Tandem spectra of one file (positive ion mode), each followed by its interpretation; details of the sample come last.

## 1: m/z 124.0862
42.0338=49 <C2H4N+ (C4H6N2 lost)> | 79.0532=12 | 83.0600=30 <C4H7N2+ (C2H3N lost)> | 106.0636=14 | 107.0599=10 <C6H7N2+ (NH3 lost)> | 124.0868=100 <precursor>
Assignment: Ion formula C6H10N3+; adduct and structure open. (p = 1.00).

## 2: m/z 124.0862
42.0338=24 <C2H4N+ (C4H6N2 lost)> | 56.0492=15 <C3H6N+ (C3H4N2 lost)> | 80.0472=7 | 83.0615=35 <C4H7N2+ (C2H3N lost)> | 96.0454=18 | 107.0607=7 <C6H7N2+ (NH3 lost)> | 124.0878=100 <precursor>
Assignment: Ion formula C6H10N3+; adduct and structure open. (p = 1.00).

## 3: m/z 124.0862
42.0340=45 <C2H4N+ (C4H6N2 lost)> | 64.9296=5 | 66.0334=8 <C4H4N+ (C2H6N2 lost)> | 83.0589=18 <C4H7N2+ (C2H3N lost)> | 94.0637=4 | 106.0659=22 | 124.0866=100 <precursor>
Assignment: Ion formula C6H10N3+; adduct and structure open. (p = 1.00).

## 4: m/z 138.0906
41.0396=33 <C3H5+ (C5H7NO lost)> | 43.0178=22 <C2H3O+ (C6H9N lost)> | 69.0348=22 <C4H5O+ (C4H7N lost)> | 80.0487=5 <C5H6N+ (C3H6O lost)> | 91.0413=8 | 92.0507=7 <C6H6N+ (C2H6O lost)> | 97.0729=9 | 121.0890=100 | 138.0911=75 <precursor>
Assignment: Ion formula C8H12NO+; adduct and structure open. (p = 0.99).
Candidates, with the chance of each: 0.17 2,4,6-Trimethylpyridine 1-oxide, Cc1cc(C)[n+]([O-])c(C)c1 as [M+H]+; 0.09 1-hydroxy-3,4,5-trimethylpyridin-1-ium, Cc1c[n+](O)cc(C)c1C as [M]+; 0.09 1-hydroxy-2,3,4-trimethylpyridin-1-ium, Cc1cc[n+](O)c(C)c1C as [M]+; 0.08 1-hydroxy-2,3,6-trimethylpyridin-1-ium, Cc1ccc(C)[n+](O)c1C as [M]+; 0.04 2,4,5-trimethyl-1-oxidopyridin-1-ium, Cc1cc(C)[n+]([O-])cc1C as [M+H]+; 0.53 something else

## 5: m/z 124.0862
42.0346=100 <C2H4N+ (C4H6N2 lost)> | 77.0376=7 | 82.0709=18 | 83.0603=30 <C4H7N2+ (C2H3N lost)> | 106.0633=9 | 107.0588=18 <C6H7N2+ (NH3 lost)> | 124.0854=59 <precursor>
Assignment: Ion formula C6H10N3+; adduct and structure open. (p = 1.00).

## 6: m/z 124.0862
42.0345=79 <C2H4N+ (C4H6N2 lost)> | 43.0174=23 | 43.0296=15 | 80.0576=16 | 82.0397=22 <C3H4N3+ (C3H6 lost)> | 83.0607=74 <C4H7N2+ (C2H3N lost)> | 106.0635=6 | 107.0611=12 <C6H7N2+ (NH3 lost)> | 107.0719=13 | 124.0857=100 <precursor>
Assignment: Ion formula C6H10N3+; adduct and structure open. (p = 1.00).

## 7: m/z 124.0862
42.0343=100 <C2H4N+ (C4H6N2 lost)> | 68.0496=14 <C4H6N+ (C2H4N2 lost)> | 83.0601=81 <C4H7N2+ (C2H3N lost)> | 92.0254=3 | 107.0609=12 <C6H7N2+ (NH3 lost)> | 124.0887=43
Assignment: Ion formula C6H10N3+; adduct and structure open. (p = 1.00).

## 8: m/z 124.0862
42.0344=40 <C2H4N+ (C4H6N2 lost)> | 66.0347=8 <C4H4N+ (C2H6N2 lost)> | 80.0515=3 | 83.0609=36 <C4H7N2+ (C2H3N lost)> | 122.0219=5 | 124.0871=100 <precursor>
Assignment: Ion formula C6H10N3+; adduct and structure open. (p = 0.98).

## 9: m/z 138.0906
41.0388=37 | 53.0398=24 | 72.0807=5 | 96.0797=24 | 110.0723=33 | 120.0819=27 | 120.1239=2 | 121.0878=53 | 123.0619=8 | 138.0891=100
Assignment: No confident match or formula.

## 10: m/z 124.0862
42.0344=100 <C2H4N+ (C4H6N2 lost)> | 78.0395=18 | 83.0602=56 <C4H7N2+ (C2H3N lost)> | 96.0777=3 | 107.0598=18 <C6H7N2+ (NH3 lost)> | 124.0863=70 <precursor>
Assignment: Ion formula C6H10N3+; adduct and structure open. (p = 1.00).

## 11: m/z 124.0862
42.0337=100 <C2H4N+ (C4H6N2 lost)> | 66.0338=38 <C4H4N+ (C2H6N2 lost)> | 83.0595=65 <C4H7N2+ (C2H3N lost)> | 96.0238=12 | 107.0610=22 <C6H7N2+ (NH3 lost)> | 122.1483=5 | 124.0867=94 <precursor>
Assignment: Ion formula C6H10N3+; adduct and structure open. (p = 1.00).

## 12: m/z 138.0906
41.0381=5 <C3H5+ (C5H7NO lost)> | 67.0541=17 <C5H7+ (C3H5NO lost)> | 69.0439=11 | 77.0386=12 <C6H5+ (C2H7NO lost)> | 81.0532=3 | 96.0808=7 <C6H10N+ (C2H2O lost)> | 110.0587=19 <C6H8NO+ (C2H4 lost)> | 120.0816=15 <C8H10N+ (H2O lost)> | 121.0880=71 | 136.0745=6 | 138.0911=100 <precursor>
Assignment: C8H12NO+; most likely C8H11NO as [M+H]+. No structure assigned. (p = 0.71).
Candidates, with the chance of each: 0.13 1-hydroxy-2,3,6-trimethylpyridin-1-ium, Cc1ccc(C)[n+](O)c1C as [M]+; 0.08 1-hydroxy-3,4,5-trimethylpyridin-1-ium, Cc1c[n+](O)cc(C)c1C as [M]+; 0.05 1-hydroxy-2,3,4-trimethylpyridin-1-ium, Cc1cc[n+](O)c(C)c1C as [M]+; 0.04 2,4,5-trimethyl-1-oxidopyridin-1-ium, Cc1cc(C)[n+]([O-])cc1C as [M+H]+; 0.03 2,4,6-Trimethylpyridine 1-oxide, Cc1cc(C)[n+]([O-])c(C)c1 as [M+H]+; 0.67 something else

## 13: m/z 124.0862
42.0343=100 <C2H4N+ (C4H6N2 lost)> | 43.0179=32 | 83.0603=64 <C4H7N2+ (C2H3N lost)> | 107.0603=64 <C6H7N2+ (NH3 lost)> | 124.0840=46
Assignment: Ion formula C6H10N3+; adduct and structure open. (p = 1.00).

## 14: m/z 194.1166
58.0650=38 <C3H8N+> | 60.0790=10 | 113.9613=11 | 135.0434=100 <C8H7O2+ (C3H9N lost)>
Assignment: C11H16NO2+; most likely C11H15NO2 as [M+H]+. No structure assigned. (p = 0.92).
Candidates for C11H15NO2 [M+H]+, with the chance of each: 0.14 1,3-Benzodioxolylbutanamine, CCC(N)Cc1ccc2c(c1)OCO2; 0.05 3-[[ethyl(methyl)amino]methyl]benzoic acid, CCN(C)Cc1cccc(C(=O)O)c1; 0.81 something else

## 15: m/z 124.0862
42.0341=93 <C2H4N+ (C4H6N2 lost)> | 66.0353=18 <C4H4N+ (C2H6N2 lost)> | 83.0602=66 <C4H7N2+ (C2H3N lost)> | 124.0865=100 <precursor>
Assignment: Ion formula C6H10N3+; adduct and structure open. (p = 0.98).

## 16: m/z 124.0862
42.0340=29 <C2H4N+ (C4H6N2 lost)> | 68.0499=19 <C4H6N+ (C2H4N2 lost)> | 83.0607=100 <C4H7N2+ (C2H3N lost)> | 96.1084=8 | 107.0595=41 <C6H7N2+ (NH3 lost)> | 124.0866=97 <precursor>
Assignment: Ion formula C6H10N3+; adduct and structure open. (p = 1.00).

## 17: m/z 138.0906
69.0695=13 <C5H9+ (C3H3NO lost)> | 84.0443=5 <C4H6NO+ (C4H6 lost)> | 96.0447=6 <C5H6NO+ (C3H6 lost)> | 108.0786=13 | 121.0871=100 | 138.0899=67 <precursor>
Assignment: Ion formula C8H12NO+; adduct and structure open. (p = 1.00).
Candidates, with the chance of each: 0.24 1-hydroxy-3,4,5-trimethylpyridin-1-ium, Cc1c[n+](O)cc(C)c1C as [M]+; 0.17 1-hydroxy-2,4,6-trimethylpyridin-1-ium, Cc1cc(C)[n+](O)c(C)c1 as [M]+; 0.04 1-hydroxy-2,3,5-trimethylpyridin-1-ium, Cc1cc(C)c(C)[n+](O)c1 as [M]+; 0.03 2,3,4-trimethyl-1-oxidopyridin-1-ium, Cc1cc[n+]([O-])c(C)c1C as [M+H]+; 0.52 something else

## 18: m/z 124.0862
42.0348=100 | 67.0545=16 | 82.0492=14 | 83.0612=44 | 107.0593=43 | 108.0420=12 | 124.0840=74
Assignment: No annotation.

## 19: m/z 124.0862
42.0341=75 <C2H4N+ (C4H6N2 lost)> | 44.0221=4 | 66.0339=10 <C4H4N+ (C2H6N2 lost)> | 83.0611=56 <C4H7N2+ (C2H3N lost)> | 96.0428=23 | 107.0580=16 | 124.0866=100 <precursor>
Assignment: Ion formula C6H10N3+; adduct and structure open. (p = 0.98).

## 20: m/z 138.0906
64.9954=8 | 78.0326=14 <C5H4N+ (C3H8O lost)> | 81.0580=22 | 121.0880=48 | 122.1554=2 | 138.0910=100 <precursor>
Assignment: C8H12NO+; most likely C8H11NO as [M+H]+. No structure assigned. (p = 0.91).
Candidates, with the chance of each: 0.13 C=C1CC[N+]2([O-])C=CCC12 as [M+H]+ (in silico); 0.13 1-hydroxy-2-propylpyridin-1-ium, CCCc1cccc[n+]1O as [M]+; 0.06 1-hydroxy-2-prop-2-enyl-4H-pyridine, C=CCC1=CCC=CN1O as [M+H]+; 0.68 something else

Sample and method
Organism: Homo sapiens
Acquired on: 6545 Q-TOF LC/MS
Study: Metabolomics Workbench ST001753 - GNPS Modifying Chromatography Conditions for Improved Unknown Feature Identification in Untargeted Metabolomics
Keywords: GNPS
